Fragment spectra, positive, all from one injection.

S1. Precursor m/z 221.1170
(165.0546,43) = C9H9O3+ (loss of C4H8)
(179.1066,29) = C11H15O2+ (loss of C2H2O)
(193.1225,3) = C12H17O2+ (loss of CO)
(203.1069,2) = C13H15O2+ (loss of H2O)
(221.1171,100) = C13H17O3+ (precursor)
The ion is C13H17O3+. Estimated probability 1.00. It comes off at 5.3 min.

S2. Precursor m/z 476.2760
(261.2211,6) = C18H29O+
(304.2638,10) = C20H34NO+
(335.2581,100) = C21H35O3+
(417.2403,11) = C21H38O6P+ (loss of C2H5NO)
LPE 18:3, C23H42NO7P, [M+H]+; lysophosphatidylethanolamine by its class-specific fragments. Double-bond position and branching are not determined. It comes off at 6.3 min.

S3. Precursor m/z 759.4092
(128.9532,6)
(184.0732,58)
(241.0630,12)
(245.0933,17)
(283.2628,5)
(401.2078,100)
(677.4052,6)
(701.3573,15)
No annotation. It comes off at 8.5 min.

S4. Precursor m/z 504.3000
(341.3048,4) = C21H41O3+
(443.2532,14) = C21H41NaO6P+ (loss of C2H7NO)
(461.2633,100) = C21H43NaO7P+ (loss of C2H5N)
(504.3056,16) = C23H48NNaO7P+ (precursor)
Lipid LPE 18:0 (C23H48NO7P, [M+Na]+); chains and positions are not fixed. Estimated probability 0.96. It comes off at 9.3 min.

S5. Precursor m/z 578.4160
(104.1068,43) = C5H14NO+
(184.0732,100) = C5H15NO4P+
(560.4066,11) = C30H59NO6P+ (loss of H2O)
(578.4174,26) = C30H61NO7P+ (precursor)
lysophosphatidylcholine; LPC 22:1; C30H60NO7P; [M+H]+. It comes off at 11.2 min.

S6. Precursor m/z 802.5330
(146.9818,83) = C2H5NaO4P+
(184.0733,8)
(465.2377,5)
(597.4880,36)
(619.4696,100)
(620.4730,11)
(743.4618,20) = C41H69NaO8P+ (loss of C3H9N)
(802.5368,6) = C44H78NNaO8P+ (precursor)
The ion is C44H78NNaO8P+. Likely class: Glycerophospholipids. Estimated probability 0.99. It comes off at 16.0 min.

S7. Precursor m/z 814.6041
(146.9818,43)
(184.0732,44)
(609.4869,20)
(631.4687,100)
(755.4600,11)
No annotation. It comes off at 17.0 min.

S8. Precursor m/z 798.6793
(146.9816,4)
(184.0732,37)
(250.2526,5) = C17H32N+
(252.2685,11) = C17H34N+
(264.2682,100) = C18H34N+
(282.2784,16) = C18H36NO+
(739.5629,7)
Fragments are those of a hexosylceramide. Mass fits HexCer 18:1;O2/23:0, C47H91NO8, as [M+H]+. It comes off at 23.9 min.

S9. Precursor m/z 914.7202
(91.0539,45) = C7H7+
(93.0696,51) = C7H9+
(95.0853,50) = C7H11+
(105.0698,37) = C8H9+
(107.0854,45) = C8H11+
(109.1011,29) = C8H13+
(117.0698,36) = C9H9+
(119.0855,44) = C9H11+
(121.1012,66) = C9H13+
(131.0856,53) = C10H11+
(133.1013,41) = C10H13+
(135.1169,48) = C10H15+
(145.1013,43) = C11H13+
(147.1169,30) = C11H15+
(149.1325,26) = C11H17+
(159.1170,40) = C12H15+
(161.1325,25) = C12H17+
(173.1325,32) = C13H17+
(187.1482,18) = C14H19+
(201.1639,44) = C15H21+
(261.2213,34) = C18H29O+
(267.2108,17) = C20H27+
(315.1931,27)
(317.2086,25)
(335.2583,60) = C21H35O3+
(595.4722,100) = C39H63O4+
(596.4764,17)
(619.4720,44) = C41H63O4+
Level 3: TG 56:11 | C59H92O6 | [M+NH4]+. It comes off at 25.2 min.

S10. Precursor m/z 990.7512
(91.0540,19) = C7H7+
(93.0695,28) = C7H9+
(95.0851,13) = C7H11+
(105.0694,16) = C8H9+
(107.0852,18) = C8H11+
(109.1009,13) = C8H13+
(117.0692,18) = C9H9+
(119.0852,19) = C9H11+
(121.1008,10) = C9H13+
(129.0701,14) = C10H9+
(131.0854,18) = C10H11+
(133.1009,17) = C10H13+
(135.1158,7) = C10H15+
(143.0854,6) = C11H11+
(145.1011,18) = C11H13+
(146.9818,7)
(147.1163,7) = C11H15+
(159.1163,11) = C12H15+
(261.2191,7)
(341.2078,9)
(356.1256,6)
(456.5111,6)
(645.4864,41) = C43H65O4+
(648.4708,26) = C42H64O5+•
(649.4748,35)
(731.3416,6)
(807.7363,100) = C58H95O+
(971.6356,6)
C65H100NO6+; most likely C65H96O6 as [M+NH4]+. No structure assigned. Estimated probability 0.98. It comes off at 25.5 min.

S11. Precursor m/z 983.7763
(637.6396,4) = C44H81N2+
(705.4903,9)
(898.7801,100) = C61H102O4+•
(966.3828,4)
The ion is C63H103N2O6+. Another ion of the same compound would help confirm this. Estimated probability 0.97. It comes off at 25.9 min.

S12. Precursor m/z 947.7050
(91.0540,2) = C7H7+
(93.0696,2) = C7H9+
(95.0853,4) = C7H11+
(105.0698,1) = C8H9+
(107.0855,2) = C8H11+
(109.1011,2) = C8H13+
(119.0856,2) = C9H11+
(121.1012,3) = C9H13+
(131.0857,2) = C10H11+
(133.1014,2) = C10H13+
(135.1170,2) = C10H15+
(263.2370,2) = C18H31O+
(301.2140,1) = C18H30NaO2+
(351.2296,10)
(352.2335,2)
(597.4885,18) = C39H65O4+
(598.4917,6)
(619.4702,24)
(620.4734,8)
(645.4875,7)
(646.4921,3)
(647.5035,10)
(648.5079,4)
(667.4695,18)
(668.4743,7)
(669.4849,23)
(670.4899,9)
(947.7089,100) = C61H96NaO6+ (precursor)
Tentative composition C61H96NaO6+. It comes off at 25.9 min.

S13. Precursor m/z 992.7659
(91.0538,41) = C7H7+
(93.0695,32) = C7H9+
(95.0852,32) = C7H11+
(105.0696,26) = C8H9+
(107.0855,21) = C8H11+
(109.1011,20) = C8H13+
(117.0697,25) = C9H9+
(119.0853,32) = C9H11+
(121.1011,24) = C9H13+
(123.1168,11) = C9H15+
(129.0698,12) = C10H9+
(131.0854,33) = C10H11+
(133.1012,27) = C10H13+
(135.1168,16) = C10H15+
(143.0856,15) = C11H11+
(145.1012,26) = C11H13+
(147.1169,14) = C11H15+
(157.1009,14) = C12H13+
(159.1168,18) = C12H15+
(161.1324,18) = C12H17+
(171.1167,16) = C13H15+
(173.1320,13) = C13H17+
(175.1478,10) = C13H19+
(201.1644,12) = C15H21+
(263.2360,11) = C18H31O+
(337.2736,13) = C21H37O3+
(647.5026,100) = C43H67O4+
(695.5024,9) = C47H67O4+
Level 3: TG 62:14 | C65H98O6 | [M+NH4]+. It comes off at 25.9 min.

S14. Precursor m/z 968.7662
(311.1930,4)
(337.2480,6)
(339.2458,19)
(621.5486,4)
(623.5151,100) = C45H67O+
(647.5410,23) = C44H71O3+
(649.5303,72) = C47H69O+
(669.4833,11)
(951.7856,43)
Tentative composition C63H102NO6+. It comes off at 26.2 min.

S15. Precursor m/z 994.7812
(91.0538,29) = C7H7+
(93.0696,23) = C7H9+
(95.0852,28) = C7H11+
(105.0697,23) = C8H9+
(107.0854,18) = C8H11+
(109.1008,18) = C8H13+
(117.0698,21) = C9H9+
(119.0853,25) = C9H11+
(121.1010,25) = C9H13+
(129.0697,12) = C10H9+
(131.0854,33) = C10H11+
(133.1012,19) = C10H13+
(135.1165,21) = C10H15+
(143.0854,11) = C11H11+
(145.1011,21) = C11H13+
(147.1170,9) = C11H15+
(157.1014,11) = C12H13+
(159.1171,16) = C12H15+
(161.1322,11) = C12H17+
(171.1169,11) = C13H15+
(173.1327,9) = C13H17+
(183.1162,8) = C14H15+
(185.1325,11) = C14H17+
(201.1638,12) = C15H21+
(265.2523,14) = C18H33O+
(339.2886,17) = C21H39O3+
(649.5176,100) = C43H69O4+
(695.5049,12) = C47H67O4+
[M+NH4]+ of TG 62:13, C65H100O6 (rule-based lipid annotation). It comes off at 26.4 min.

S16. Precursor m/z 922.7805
(313.2420,6)
(575.5047,38) = C37H67O4+
(599.5353,5)
(601.5242,27)
(623.5320,15)
(625.4894,30)
(627.5357,6) = C41H71O4+
(649.5122,34)
(651.5270,5)
(887.7314,7)
(905.7594,100) = C59H101O6+ (loss of NH3)
The ion is C59H104NO6+. Estimated probability 0.98. It comes off at 26.9 min.

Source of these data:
Organism: Homo sapiens
Acquired on: LTQ Velos ETD
Preparation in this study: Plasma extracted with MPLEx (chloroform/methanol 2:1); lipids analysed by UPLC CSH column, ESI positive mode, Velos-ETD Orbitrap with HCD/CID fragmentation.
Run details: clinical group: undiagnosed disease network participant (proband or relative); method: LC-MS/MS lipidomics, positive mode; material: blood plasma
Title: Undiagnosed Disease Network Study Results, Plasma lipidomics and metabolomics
